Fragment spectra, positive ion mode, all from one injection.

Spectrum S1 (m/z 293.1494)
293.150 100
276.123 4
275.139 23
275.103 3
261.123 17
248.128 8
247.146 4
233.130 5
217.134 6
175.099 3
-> Ion formula C15H21N2O4+; adduct and structure open. Estimated probability 0.99. Retention 213 s.
Annotated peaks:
293.150: C15H21N2O4+ (precursor)
276.123: C15H18NO4+
275.139: C15H19N2O3+
261.123: C14H17N2O3+
248.128: C14H18NO3+
247.146: C14H19N2O2+
233.130: C13H17N2O2+
217.134: C13H17N2O+
175.099: C11H13NO+•

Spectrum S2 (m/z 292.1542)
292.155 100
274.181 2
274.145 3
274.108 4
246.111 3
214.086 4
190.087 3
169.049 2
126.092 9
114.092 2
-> Ion formula C16H22NO4+; adduct and structure open. Estimated probability 0.99. Retention 212 s.
Annotated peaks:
292.155: C16H22NO4+ (precursor)
274.145: C16H20NO3+
214.086: C13H12NO2+
190.087: C11H12NO2+
169.049: C8H9O4+
126.092: C7H12NO+
114.092: C6H12NO+

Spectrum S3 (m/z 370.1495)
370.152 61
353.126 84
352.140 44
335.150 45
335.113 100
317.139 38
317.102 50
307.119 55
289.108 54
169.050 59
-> Ion formula C17H24NO8+; adduct and structure open. Estimated probability 1.00. Retention 213 s.
Annotated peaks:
370.152: C17H24NO8+ (precursor)
352.140: C17H22NO7+
335.113: C17H19O7+
317.102: C17H17O6+
307.119: C16H19O6+
289.108: C16H17O5+
169.050: C8H9O4+

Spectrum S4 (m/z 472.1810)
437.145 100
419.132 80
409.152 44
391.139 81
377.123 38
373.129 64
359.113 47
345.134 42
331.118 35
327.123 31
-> Likely formula C21H26O11 ([M+NH4]+, ion C21H30NO11+). Estimated probability 0.96. Retention 239 s.
Annotated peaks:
437.145: C21H25O10+
391.139: C20H23O8+
373.129: C20H21O7+
359.113: C19H19O7+
345.134: C19H21O6+
331.118: C18H19O6+
327.123: C19H19O5+

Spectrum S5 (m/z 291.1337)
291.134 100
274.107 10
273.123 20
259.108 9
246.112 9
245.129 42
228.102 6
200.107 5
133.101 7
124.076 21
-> Ion formula C15H19N2O4+; adduct and structure open. Estimated probability 1.00. Retention 233 s.
Annotated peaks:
291.134: C15H19N2O4+ (precursor)
274.107: C15H16NO4+
259.108: C14H15N2O3+
246.112: C14H16NO3+
245.129: C14H17N2O2+
228.102: C14H14NO2+
200.107: C13H14NO+
133.101: C10H13+
124.076: C7H10NO+

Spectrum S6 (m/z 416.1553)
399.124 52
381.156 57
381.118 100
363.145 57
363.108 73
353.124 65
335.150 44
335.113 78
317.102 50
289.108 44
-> Likely formula C18H22O10 ([M+NH4]+, ion C18H26NO10+). Estimated probability 0.97. Retention 228 s.
Annotated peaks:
381.118: C18H21O9+
363.108: C18H19O8+
353.124: C17H21O8+
335.113: C17H19O7+
317.102: C17H17O6+
289.108: C16H17O5+

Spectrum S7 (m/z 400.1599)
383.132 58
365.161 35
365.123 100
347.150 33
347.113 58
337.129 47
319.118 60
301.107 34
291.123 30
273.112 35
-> Likely formula C18H22O9 ([M+NH4]+, ion C18H26NO9+). Estimated probability 0.98. Retention 237 s.
Annotated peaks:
365.123: C18H21O8+
347.113: C18H19O7+
337.129: C17H21O7+
319.118: C17H19O6+
301.107: C17H17O5+
291.123: C16H19O5+
273.112: C16H17O4+

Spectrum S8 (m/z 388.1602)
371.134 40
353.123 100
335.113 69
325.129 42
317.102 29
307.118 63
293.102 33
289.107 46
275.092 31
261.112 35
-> Likely formula C17H22O9 ([M+NH4]+, ion C17H26NO9+). Likely class: Prenol lipids. Estimated probability 0.97. Retention 220 s.
Annotated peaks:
371.134: C17H23O9+
353.123: C17H21O8+
335.113: C17H19O7+
325.129: C16H21O7+
317.102: C17H17O6+
307.118: C16H19O6+
293.102: C15H17O6+
289.107: C16H17O5+
275.092: C15H15O5+
261.112: C15H17O4+

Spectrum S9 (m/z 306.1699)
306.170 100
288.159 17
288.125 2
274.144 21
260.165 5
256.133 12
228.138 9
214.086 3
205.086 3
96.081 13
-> Likely formula C17H23NO4 ([M+H]+, ion C17H24NO4+). Estimated probability 0.89. Retention 223 s.
Annotated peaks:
306.170: C17H24NO4+ (precursor)
288.159: C17H22NO3+
274.144: C16H20NO3+
260.165: C16H22NO2+
256.133: C16H18NO2+
228.138: C15H18NO+
205.086: C12H13O3+
96.081: C6H10N+

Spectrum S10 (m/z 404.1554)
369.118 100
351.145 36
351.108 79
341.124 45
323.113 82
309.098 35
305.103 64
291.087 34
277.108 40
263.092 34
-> Likely formula C17H22O10 ([M+NH4]+, ion C17H26NO10+). Estimated probability 0.94. Retention 215 s.
Annotated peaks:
369.118: C17H21O9+
351.108: C17H19O8+
341.124: C16H21O8+
323.113: C16H19O7+
309.098: C15H17O7+
305.103: C16H17O6+
291.087: C15H15O6+
277.108: C15H17O5+
263.092: C14H15O5+

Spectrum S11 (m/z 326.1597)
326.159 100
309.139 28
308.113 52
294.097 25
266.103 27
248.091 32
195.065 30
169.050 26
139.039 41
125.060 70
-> Ion formula C16H24NO6+; adduct and structure open. Estimated probability 1.00. Retention 225 s.
Annotated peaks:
326.159: C16H24NO6+ (precursor)
266.103: C13H16NO5+
195.065: C10H11O4+
169.050: C8H9O4+
139.039: C7H7O3+
125.060: C7H9O2+

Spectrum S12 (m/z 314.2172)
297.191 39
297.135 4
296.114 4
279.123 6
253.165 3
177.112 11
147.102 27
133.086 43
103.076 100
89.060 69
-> Likely formula C13H28O7 ([M+NH4]+, ion C13H32NO7+). Estimated probability 1.00. Retention 220 s.
Annotated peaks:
297.191: C13H29O7+
147.102: C7H15O3+
133.086: C6H13O3+
103.076: C5H11O2+
89.060: C4H9O2+
Structure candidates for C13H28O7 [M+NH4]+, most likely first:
hexaethylene glycol monomethyl ether, COCCOCCOCCOCCOCCOCCO (0.46)
not listed (0.54)

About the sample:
Source given for the study: environmental samples
Instrument: Q Exactive
Preparation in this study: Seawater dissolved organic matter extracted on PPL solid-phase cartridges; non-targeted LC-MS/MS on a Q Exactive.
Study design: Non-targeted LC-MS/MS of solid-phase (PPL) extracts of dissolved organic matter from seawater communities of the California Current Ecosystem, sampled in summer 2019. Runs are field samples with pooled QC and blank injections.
Extract: PPL solid-phase extraction
Setting: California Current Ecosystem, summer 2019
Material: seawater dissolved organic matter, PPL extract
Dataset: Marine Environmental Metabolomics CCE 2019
